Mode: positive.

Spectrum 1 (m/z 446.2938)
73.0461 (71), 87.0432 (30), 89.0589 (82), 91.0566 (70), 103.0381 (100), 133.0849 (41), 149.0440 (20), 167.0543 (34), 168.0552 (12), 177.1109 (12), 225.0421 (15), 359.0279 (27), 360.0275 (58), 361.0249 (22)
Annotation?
C19H44NO10+; most likely C19H40O10 as [M+NH4]+. No structure assigned. Class: Organooxygen compounds. Retention time: 589 s.
Peaks: m/z 87.0432 C4H7O2+; m/z 89.0589 C4H9O2+; m/z 103.0381 C4H7O3+; m/z 133.0849 C6H13O3+; m/z 149.0440 C5H9O5+; m/z 167.0543 C5H11O6+; m/z 177.1109 C8H17O4+

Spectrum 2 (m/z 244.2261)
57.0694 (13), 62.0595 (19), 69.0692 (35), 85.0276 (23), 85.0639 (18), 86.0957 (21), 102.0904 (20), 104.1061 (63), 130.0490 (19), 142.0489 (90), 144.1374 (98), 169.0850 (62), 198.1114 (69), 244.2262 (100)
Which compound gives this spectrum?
C14H30NO2+; most likely C14H29NO2 as [M+H]+. No structure assigned. Retention time: 447 s.
Peaks: m/z 57.0694 C4H9+; m/z 62.0595 C2H8NO+; m/z 69.0692 C5H9+; m/z 85.0276 C4H5O2+; m/z 85.0639 C5H9O+; m/z 86.0957 C5H12N+; m/z 102.0904 C5H12NO+; m/z 104.1061 C5H14NO+; m/z 144.1374 C8H18NO+; m/z 244.2262 C14H30NO2+ precursor

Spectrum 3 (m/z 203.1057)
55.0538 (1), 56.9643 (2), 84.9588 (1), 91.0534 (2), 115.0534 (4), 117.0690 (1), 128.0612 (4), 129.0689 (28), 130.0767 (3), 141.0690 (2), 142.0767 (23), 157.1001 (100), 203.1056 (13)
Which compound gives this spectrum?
Composition C13H15O2+; not identified further. Retention time: 689 s.
Peaks: m/z 129.0689 C10H9+ (C3H6O2 lost); m/z 142.0767 C11H10+•; m/z 157.1001 C12H13+ (CH2O2 lost); m/z 203.1056 C13H15O2+ precursor

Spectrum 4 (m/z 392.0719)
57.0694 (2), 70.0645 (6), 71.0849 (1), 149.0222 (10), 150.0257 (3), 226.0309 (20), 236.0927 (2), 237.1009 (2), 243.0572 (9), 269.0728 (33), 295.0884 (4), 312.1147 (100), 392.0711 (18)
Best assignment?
C17H18N3O4S2+; most likely C17H17N3O4S2 as [M+H]+. No structure assigned. Class: Benzothiazepines. Retention time: 439 s.
Possible structures for C17H17N3O4S2 [M+H]+ (probability): 0.22 O=S(=O)(O)Oc1ccc2c(c1)Sc1ccccc1C(N1CCNCC1)=N2 (in silico); 0.78 other
Peaks: m/z 70.0645 C4H8N+; m/z 149.0222 C8H5O3+; m/z 226.0309 C13H8NOS+; m/z 243.0572 C13H11N2OS+; m/z 269.0728 C15H13N2OS+; m/z 295.0884 C17H15N2OS+ (H3NO3S lost); m/z 312.1147 C17H18N3OS+ (SO3 lost); m/z 392.0711 C17H18N3O4S2+ precursor

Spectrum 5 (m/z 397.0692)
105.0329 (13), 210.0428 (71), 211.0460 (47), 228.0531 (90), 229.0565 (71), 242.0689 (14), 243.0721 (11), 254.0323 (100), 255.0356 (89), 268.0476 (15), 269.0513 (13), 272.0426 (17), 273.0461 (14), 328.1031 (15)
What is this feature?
Unassigned. Retention time: 466 s.

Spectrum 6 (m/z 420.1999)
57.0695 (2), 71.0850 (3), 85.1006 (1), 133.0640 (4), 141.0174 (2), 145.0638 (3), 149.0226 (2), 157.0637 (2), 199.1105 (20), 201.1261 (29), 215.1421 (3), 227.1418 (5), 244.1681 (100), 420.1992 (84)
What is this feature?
Composition C22H30NO7+; not identified further. Class: Morphinans. Retention time: 428 s.
Peaks: m/z 133.0640 C9H9O+; m/z 199.1105 C14H15O+; m/z 201.1261 C14H17O+; m/z 227.1418 C16H19O+; m/z 244.1681 C16H22NO+; m/z 420.1992 C22H30NO7+ precursor

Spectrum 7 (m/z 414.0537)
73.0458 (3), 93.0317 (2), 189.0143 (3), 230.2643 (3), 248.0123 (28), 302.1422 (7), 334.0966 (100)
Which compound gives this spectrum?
C17H17N3NaO4S2+; most likely C17H17N3O4S2 as [M+Na]+. No structure assigned. Class: Benzothiazepines. This ion alone may not settle the call. Retention time: 440 s.
Peaks: m/z 334.0966 C17H17N3NaOS+ (SO3 lost)

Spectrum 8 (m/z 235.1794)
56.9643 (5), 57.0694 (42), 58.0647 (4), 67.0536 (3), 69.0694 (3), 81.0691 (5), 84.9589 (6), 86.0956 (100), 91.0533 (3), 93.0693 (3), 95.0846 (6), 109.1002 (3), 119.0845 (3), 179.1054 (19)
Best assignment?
C14H23N2O+; most likely C14H22N2O as [M+H]+. No structure assigned. Retention time: 491 s.
Peaks: m/z 57.0694 C4H9+; m/z 58.0647 C3H8N+; m/z 81.0691 C6H9+; m/z 86.0956 C5H12N+; m/z 95.0846 C7H11+

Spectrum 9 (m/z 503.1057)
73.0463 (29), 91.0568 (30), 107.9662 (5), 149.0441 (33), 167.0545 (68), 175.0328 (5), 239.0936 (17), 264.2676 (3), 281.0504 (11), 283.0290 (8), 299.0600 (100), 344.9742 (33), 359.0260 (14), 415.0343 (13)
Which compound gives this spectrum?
Not annotated. Retention time: 470 s.

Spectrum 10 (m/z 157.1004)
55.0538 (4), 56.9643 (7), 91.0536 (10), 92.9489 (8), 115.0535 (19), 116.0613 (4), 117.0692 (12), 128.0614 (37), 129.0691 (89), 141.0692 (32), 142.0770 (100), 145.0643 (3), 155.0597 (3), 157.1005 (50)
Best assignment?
Composition C12H13+; not identified further. Retention time: 690 s.
Peaks: m/z 55.0538 C4H7+; m/z 91.0536 C7H7+ (C5H6 lost); m/z 115.0535 C9H7+ (C3H6 lost); m/z 117.0692 C9H9+ (C3H4 lost); m/z 128.0614 C10H8+•; m/z 129.0691 C10H9+ (C2H4 lost); m/z 141.0692 C11H9+ (CH4 lost); m/z 142.0770 C11H10+•; m/z 157.1005 C12H13+ precursor

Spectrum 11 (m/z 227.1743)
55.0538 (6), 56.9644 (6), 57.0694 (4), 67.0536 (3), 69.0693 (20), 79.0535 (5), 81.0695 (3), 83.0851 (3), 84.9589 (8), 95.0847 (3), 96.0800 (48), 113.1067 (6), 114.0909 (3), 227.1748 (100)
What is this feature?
Composition C12H23N2O2+; not identified further. Retention time: 443 s.
Peaks: m/z 55.0538 C4H7+; m/z 57.0694 C4H9+; m/z 67.0536 C5H7+; m/z 69.0693 C5H9+; m/z 79.0535 C6H7+; m/z 81.0695 C6H9+; m/z 83.0851 C6H11+; m/z 95.0847 C7H11+; m/z 96.0800 C6H10N+; m/z 113.1067 C6H13N2+; m/z 114.0909 C6H12NO+; m/z 227.1748 C12H23N2O2+ precursor

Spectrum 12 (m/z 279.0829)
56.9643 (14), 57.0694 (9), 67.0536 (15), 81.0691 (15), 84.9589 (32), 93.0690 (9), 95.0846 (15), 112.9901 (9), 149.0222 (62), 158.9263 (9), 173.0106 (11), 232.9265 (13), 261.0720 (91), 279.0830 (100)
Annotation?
C12H16NaO6+; most likely C12H16O6 as [M+Na]+. No structure assigned. Retention time: 701 s.
Peaks: m/z 57.0694 C4H9+; m/z 67.0536 C5H7+; m/z 81.0691 C6H9+; m/z 93.0690 C7H9+; m/z 95.0846 C7H11+; m/z 149.0222 C8H5O3+; m/z 261.0720 C12H14NaO5+ (H2O lost); m/z 279.0830 C12H16NaO6+ precursor

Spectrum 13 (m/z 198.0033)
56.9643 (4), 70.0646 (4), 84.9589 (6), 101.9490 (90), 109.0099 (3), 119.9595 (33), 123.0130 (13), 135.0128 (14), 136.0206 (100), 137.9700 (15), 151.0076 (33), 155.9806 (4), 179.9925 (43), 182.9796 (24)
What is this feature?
C8H8NOS2+; most likely C8H7NOS2 as [M+H]+. No structure assigned. Class: Benzothiazoles. Retention time: 700 s.
Possible structures for C8H7NOS2 [M+H]+ (probability): 0.21 2-methylsulfinyl-1,3-benzothiazole, CS(=O)c1nc2ccccc2s1 (in silico); 0.79 other
Peaks: m/z 123.0130 C6H5NS+•; m/z 135.0128 C7H5NS+•; m/z 136.0206 C7H6NS+ (CH2OS lost); m/z 151.0076 C7H5NOS+•; m/z 179.9925 C8H6NS2+ (H2O lost); m/z 182.9796 C7H5NOS2+•

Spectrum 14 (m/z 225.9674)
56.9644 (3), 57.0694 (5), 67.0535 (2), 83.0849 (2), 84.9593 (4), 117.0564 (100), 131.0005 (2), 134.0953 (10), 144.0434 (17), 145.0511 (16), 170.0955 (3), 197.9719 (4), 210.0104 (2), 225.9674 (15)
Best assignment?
Unknown. Retention time: 620 s.

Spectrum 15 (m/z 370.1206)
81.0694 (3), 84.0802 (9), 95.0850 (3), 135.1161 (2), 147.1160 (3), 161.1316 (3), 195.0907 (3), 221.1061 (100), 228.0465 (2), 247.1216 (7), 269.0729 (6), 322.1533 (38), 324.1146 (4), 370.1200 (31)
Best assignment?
C19H20N3O3S+; most likely C19H19N3O3S as [M+H]+. No structure assigned. Class: Benzothiazepines. Retention time: 672 s.
Possible structures for C19H19N3O3S [M+H]+ (probability): 0.17 O=C(O)CN1CCN(C2=Nc3ccccc3[S+]([O-])c3ccccc32)CC1 (in silico); 0.83 other
Peaks: m/z 84.0802 C5H10N+; m/z 221.1061 C15H13N2+; m/z 247.1216 C17H15N2+; m/z 269.0729 C15H13N2OS+; m/z 322.1533 C19H20N3O2+ (OS lost); m/z 324.1146 C18H18N3OS+ (CH2O2 lost); m/z 370.1200 C19H20N3O3S+ precursor

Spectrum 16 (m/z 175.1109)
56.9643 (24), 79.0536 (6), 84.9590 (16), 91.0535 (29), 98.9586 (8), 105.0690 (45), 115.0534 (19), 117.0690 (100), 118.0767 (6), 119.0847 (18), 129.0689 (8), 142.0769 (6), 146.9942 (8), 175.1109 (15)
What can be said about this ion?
Composition C12H15O+; not identified further. Retention time: 690 s.
Peaks: m/z 79.0536 C6H7+ (C6H8O lost); m/z 91.0535 C7H7+ (C5H8O lost); m/z 105.0690 C8H9+ (C4H6O lost); m/z 115.0534 C9H7+ (C3H8O lost); m/z 117.0690 C9H9+ (C3H6O lost); m/z 119.0847 C9H11+ (C3H4O lost); m/z 129.0689 C10H9+ (C2H6O lost); m/z 175.1109 C12H15O+ precursor

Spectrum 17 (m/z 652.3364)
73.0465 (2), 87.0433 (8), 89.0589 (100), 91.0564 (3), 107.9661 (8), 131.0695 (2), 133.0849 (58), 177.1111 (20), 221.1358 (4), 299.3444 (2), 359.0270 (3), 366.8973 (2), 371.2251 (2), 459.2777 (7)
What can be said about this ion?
C26H54NO17+; most likely C26H50O17 as [M+NH4]+. No structure assigned. Class: Organooxygen compounds. Retention time: 577 s.
Possible structures for C26H50O17 [M+NH4]+ (probability): 0.15 O=C(O)C1OC(OCCOCCOCCOCCOCCOCCOCCOCCOCCOCCO)C(O)C(O)C1O (in silico); 0.85 other
Peaks: m/z 87.0433 C4H7O2+; m/z 89.0589 C4H9O2+; m/z 133.0849 C6H13O3+; m/z 177.1111 C8H17O4+; m/z 459.2777 C20H43O11+

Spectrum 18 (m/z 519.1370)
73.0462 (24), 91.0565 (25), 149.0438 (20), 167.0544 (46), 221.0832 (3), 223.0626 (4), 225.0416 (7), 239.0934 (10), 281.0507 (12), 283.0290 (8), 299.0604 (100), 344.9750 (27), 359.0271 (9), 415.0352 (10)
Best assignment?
Unknown. Retention time: 470 s.

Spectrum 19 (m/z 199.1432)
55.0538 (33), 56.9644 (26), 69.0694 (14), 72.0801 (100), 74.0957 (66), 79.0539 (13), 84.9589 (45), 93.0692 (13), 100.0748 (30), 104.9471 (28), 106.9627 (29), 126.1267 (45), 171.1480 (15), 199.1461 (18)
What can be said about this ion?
Composition C10H19N2O2+; not identified further. Retention time: 622 s.
Possible structures for C10H18N2O2 [M+H]+ (probability): 0.11 3,6-Diisopropylpiperazine-2,5-dione, CC(C)C1NC(=O)C(C(C)C)NC1=O; 0.89 other
Peaks: m/z 55.0538 C4H7+; m/z 69.0694 C5H9+; m/z 72.0801 C4H10N+; m/z 74.0957 C4H12N+; m/z 79.0539 C6H7+; m/z 93.0692 C7H9+; m/z 100.0748 C5H10NO+ (C5H9NO lost); m/z 126.1267 C8H16N+ (C2H3NO2 lost); m/z 171.1480 C9H19N2O+ (CO lost)

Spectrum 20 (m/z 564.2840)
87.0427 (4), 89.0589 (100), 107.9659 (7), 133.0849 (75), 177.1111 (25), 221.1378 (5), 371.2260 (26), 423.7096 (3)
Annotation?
C22H46NO15+; most likely C22H42O15 as [M+NH4]+. No structure assigned. Retention time: 519 s.
Possible structures for C22H42O15 [M+NH4]+ (probability): 0.16 O=C(O)C1OC(OCCOCCOCCOCCOCCOCCOCCOCCO)C(O)C(O)C1O (in silico); 0.84 other
Peaks: m/z 89.0589 C4H9O2+; m/z 133.0849 C6H13O3+; m/z 177.1111 C8H17O4+; m/z 371.2260 C16H35O9+

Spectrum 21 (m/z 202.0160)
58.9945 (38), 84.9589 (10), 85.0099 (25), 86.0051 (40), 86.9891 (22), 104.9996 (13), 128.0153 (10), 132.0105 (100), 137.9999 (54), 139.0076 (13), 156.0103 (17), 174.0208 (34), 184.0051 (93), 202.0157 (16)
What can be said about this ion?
Composition C7H8NO4S+; not identified further. Retention time: 566 s.
Peaks: m/z 58.9945 C2H3S+; m/z 85.0099 C4H5S+; m/z 86.0051 C3H4NS+; m/z 86.9891 C3H3OS+; m/z 104.9996 C3H5O2S+ (C4H3NO2 lost); m/z 128.0153 C5H6NOS+ (C2H2O3 lost); m/z 132.0105 C4H6NO2S+ (C3H2O2 lost); m/z 137.9999 C6H4NOS+ (CH2O2 + H2O lost); m/z 139.0076 C6H5NOS+•; m/z 156.0103 C6H6NO2S+ (CH2O2 lost); m/z 174.0208 C6H8NO3S+ (CO lost); m/z 184.0051 C7H6NO3S+ (H2O lost); m/z 202.0157 C7H8NO4S+ precursor

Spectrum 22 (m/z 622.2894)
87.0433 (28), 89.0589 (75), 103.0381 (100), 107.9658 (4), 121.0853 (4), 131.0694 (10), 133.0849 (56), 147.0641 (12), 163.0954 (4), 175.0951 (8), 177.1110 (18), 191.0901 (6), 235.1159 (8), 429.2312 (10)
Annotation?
C24H48NO17+; most likely C24H44O17 as [M+NH4]+. No structure assigned. Class: Organooxygen compounds. Retention time: 550 s.
Possible structures for C24H44O17 [M+NH4]+ (probability): 0.14 O=C(COCCOCCOCCOCCOCCOCCOCCOCCO)OC1OC(C(=O)O)C(O)C(O)C1O (in silico); 0.86 other
Peaks: m/z 87.0433 C4H7O2+; m/z 89.0589 C4H9O2+; m/z 103.0381 C4H7O3+; m/z 121.0853 C5H13O3+; m/z 131.0694 C6H11O3+; m/z 133.0849 C6H13O3+; m/z 147.0641 C6H11O4+; m/z 163.0954 C7H15O4+; m/z 175.0951 C8H15O4+; m/z 177.1110 C8H17O4+; m/z 191.0901 C8H15O5+; m/z 235.1159 C10H19O6+; m/z 429.2312 C18H37O11+

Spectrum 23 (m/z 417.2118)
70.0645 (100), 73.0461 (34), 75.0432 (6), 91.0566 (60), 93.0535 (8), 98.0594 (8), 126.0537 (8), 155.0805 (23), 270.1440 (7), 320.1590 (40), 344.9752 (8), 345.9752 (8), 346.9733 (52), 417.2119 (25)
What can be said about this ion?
C21H29N4O5+; most likely C21H28N4O5 as [M+H]+. No structure assigned. Class: Polypeptides. Retention time: 524 s.
Possible structures for C21H28N4O5 [M+H]+ (probability): 0.21 O=C(CNC(=O)C1CCCN1C(=O)C1CCCN1)NC(Cc1ccccc1)C(=O)O (in silico); 0.79 other
Peaks: m/z 70.0645 C4H8N+; m/z 75.0432 C3H7O2+; m/z 93.0535 C3H9O3+; m/z 98.0594 C5H8NO+; m/z 126.0537 C6H8NO2+; m/z 155.0805 C7H11N2O2+; m/z 417.2119 C21H29N4O5+ precursor

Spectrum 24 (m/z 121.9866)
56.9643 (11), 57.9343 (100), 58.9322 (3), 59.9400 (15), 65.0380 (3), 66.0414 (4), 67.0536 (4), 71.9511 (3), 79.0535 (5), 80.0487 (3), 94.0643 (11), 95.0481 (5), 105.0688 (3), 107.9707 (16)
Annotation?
Not annotated. Retention time: 674 s.

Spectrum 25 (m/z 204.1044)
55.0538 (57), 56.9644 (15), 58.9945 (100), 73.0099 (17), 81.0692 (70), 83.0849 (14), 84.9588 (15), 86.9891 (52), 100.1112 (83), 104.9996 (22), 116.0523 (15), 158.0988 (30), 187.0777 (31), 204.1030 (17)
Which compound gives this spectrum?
C9H18NO2S+; most likely C9H17NO2S as [M+H]+. No structure assigned. Class: Carboxylic acids and derivatives. Retention time: 704 s.
Possible structures for C9H17NO2S [M+H]+ (probability): 0.27 2-pentyl-1,3-thiazolidine-4-carboxylic acid, CCCCCC1NC(C(=O)O)CS1; 0.12 2-pentan-2-yl-1,3-thiazolidine-4-carboxylic acid, CCCC(C)C1NC(C(=O)O)CS1; 0.04 CC(C)CCC1NC(C(=O)O)CS1 (in silico); 0.03 CCC(C)CC1NC(C(=O)O)CS1 (in silico); 0.54 other
Peaks: m/z 55.0538 C4H7+; m/z 58.9945 C2H3S+; m/z 73.0099 C3H5S+; m/z 81.0692 C6H9+; m/z 83.0849 C6H11+; m/z 86.9891 C3H3OS+; m/z 100.1112 C6H14N+; m/z 104.9996 C3H5O2S+ (C6H13N lost); m/z 116.0523 C5H10NS+ (C4H8O2 lost); m/z 158.0988 C8H16NS+ (CH2O2 lost); m/z 187.0777 C9H15O2S+ (NH3 lost); m/z 204.1030 C9H18NO2S+ precursor

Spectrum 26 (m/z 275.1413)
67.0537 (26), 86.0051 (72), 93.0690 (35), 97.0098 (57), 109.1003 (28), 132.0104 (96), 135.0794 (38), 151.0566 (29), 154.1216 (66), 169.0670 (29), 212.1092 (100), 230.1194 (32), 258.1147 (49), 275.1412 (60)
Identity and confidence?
C12H23N2O3S+; most likely C12H22N2O3S as [M+H]+. No structure assigned. Class: Carboxylic acids and derivatives. Retention time: 534 s.
Possible structures for C12H22N2O3S [M+H]+ (probability): 0.13 NC(=O)CCCCCCCC1NC(C(=O)O)CS1 (in silico); 0.87 other
Peaks: m/z 67.0537 C5H7+; m/z 86.0051 C3H4NS+; m/z 93.0690 C7H9+; m/z 97.0098 C5H5S+; m/z 109.1003 C8H13+; m/z 132.0104 C4H6NO2S+; m/z 135.0794 C9H11O+; m/z 151.0566 C9H11S+; m/z 154.1216 C9H16NO+; m/z 169.0670 C9H13OS+; m/z 212.1092 C11H18NOS+ (CH5NO2 lost); m/z 230.1194 C11H20NO2S+ (CH3NO lost); m/z 258.1147 C12H20NO3S+ (NH3 lost); m/z 275.1412 C12H23N2O3S+ precursor

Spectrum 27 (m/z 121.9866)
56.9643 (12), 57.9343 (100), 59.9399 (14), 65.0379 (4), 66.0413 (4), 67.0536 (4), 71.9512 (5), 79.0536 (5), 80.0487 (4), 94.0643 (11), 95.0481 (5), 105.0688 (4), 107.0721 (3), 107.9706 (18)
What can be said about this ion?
No confident match or formula. Retention time: 629 s.

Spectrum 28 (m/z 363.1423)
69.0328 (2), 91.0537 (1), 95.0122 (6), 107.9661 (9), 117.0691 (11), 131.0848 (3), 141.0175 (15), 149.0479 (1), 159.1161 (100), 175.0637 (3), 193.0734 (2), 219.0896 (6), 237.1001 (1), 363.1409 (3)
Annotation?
Composition C19H23O7+; not identified further. Retention time: 712 s.
Peaks: m/z 95.0122 C5H3O2+; m/z 117.0691 C9H9+; m/z 141.0175 C6H5O4+; m/z 159.1161 C12H15+; m/z 363.1409 C19H23O7+ precursor

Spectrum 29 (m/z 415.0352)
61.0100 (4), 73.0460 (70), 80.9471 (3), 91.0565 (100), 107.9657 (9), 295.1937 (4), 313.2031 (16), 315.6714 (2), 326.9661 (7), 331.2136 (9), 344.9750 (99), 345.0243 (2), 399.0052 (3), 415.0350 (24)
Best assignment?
Unknown. Retention time: 662 s.

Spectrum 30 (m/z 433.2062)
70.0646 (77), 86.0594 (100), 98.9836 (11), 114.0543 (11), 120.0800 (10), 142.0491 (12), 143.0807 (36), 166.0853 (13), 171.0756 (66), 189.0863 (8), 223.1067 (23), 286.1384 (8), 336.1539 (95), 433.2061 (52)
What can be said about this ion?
C21H29N4O6+; most likely C21H28N4O6 as [M+H]+. No structure assigned. Retention time: 479 s.
Possible structures for C21H28N4O6 [M+H]+ (probability): 0.21 O=C(CNC(=O)C1CC(O)CN1C(=O)C1CCCN1)NC(Cc1ccccc1)C(=O)O (in silico); 0.79 other
Peaks: m/z 70.0646 C4H8N+; m/z 86.0594 C4H8NO+; m/z 114.0543 C5H8NO2+; m/z 120.0800 C8H10N+; m/z 142.0491 C6H8NO3+; m/z 143.0807 C6H11N2O2+; m/z 166.0853 C9H12NO2+; m/z 171.0756 C7H11N2O3+; m/z 189.0863 C7H13N2O4+; m/z 223.1067 C11H15N2O3+; m/z 286.1384 C12H20N3O5+; m/z 433.2061 C21H29N4O6+ precursor

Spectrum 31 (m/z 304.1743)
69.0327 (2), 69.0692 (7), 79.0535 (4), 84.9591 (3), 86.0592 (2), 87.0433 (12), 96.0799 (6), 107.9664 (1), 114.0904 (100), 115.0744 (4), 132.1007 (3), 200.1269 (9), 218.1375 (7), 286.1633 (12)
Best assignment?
C14H26NO6+; most likely C14H25NO6 as [M+H]+. No structure assigned. Class: Fatty Acyls. Retention time: 623 s.
Peaks: m/z 69.0692 C5H9+; m/z 87.0433 C4H7O2+; m/z 96.0799 C6H10N+; m/z 114.0904 C6H12NO+; m/z 200.1269 C10H18NO3+; m/z 218.1375 C10H20NO4+ (C4H6O2 lost); m/z 286.1633 C14H24NO5+ (H2O lost)

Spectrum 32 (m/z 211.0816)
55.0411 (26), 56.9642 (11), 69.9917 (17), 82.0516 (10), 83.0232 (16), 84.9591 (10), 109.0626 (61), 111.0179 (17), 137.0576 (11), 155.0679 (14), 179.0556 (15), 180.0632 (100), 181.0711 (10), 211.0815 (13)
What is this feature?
C8H11N4O3+; most likely C8H10N4O3 as [M+H]+. No structure assigned. Retention time: 428 s.
Peaks: m/z 69.9917 C2NO2+; m/z 83.0232 C3H3N2O+; m/z 109.0626 C5H7N3+•; m/z 111.0179 C4H3N2O2+; m/z 137.0576 C6H7N3O+•; m/z 155.0679 C6H9N3O2+•; m/z 179.0556 C7H7N4O2+ (CH4O lost); m/z 180.0632 C7H8N4O2+•; m/z 181.0711 C7H9N4O2+ (CH2O lost); m/z 211.0815 C8H11N4O3+ precursor

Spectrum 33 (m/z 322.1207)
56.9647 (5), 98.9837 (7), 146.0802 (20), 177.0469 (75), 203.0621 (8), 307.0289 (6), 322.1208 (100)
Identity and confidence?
C15H20N3O3S+; most likely C15H19N3O3S as [M+H]+. No structure assigned. Class: Diazinanes. Retention time: 610 s.
Possible structures for C15H19N3O3S [M+H]+ (probability): 0.23 O=C(O)COCCN1CCN(c2nsc3ccccc23)CC1 (in silico); 0.77 other
Peaks: m/z 146.0802 C6H12NO3+; m/z 177.0469 C9H9N2S+; m/z 203.0621 C11H11N2S+; m/z 322.1208 C15H20N3O3S+ precursor

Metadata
Sample origin: Homo sapiens
Mass spectrometer: Orbitrap Fusion Lumos
Extract: cold ethanol protein precipitation
Method: C18 HSS T3, positive mode
Material: plasma (NIST RM 8231 suite)
Group: suite 2 material A
Project: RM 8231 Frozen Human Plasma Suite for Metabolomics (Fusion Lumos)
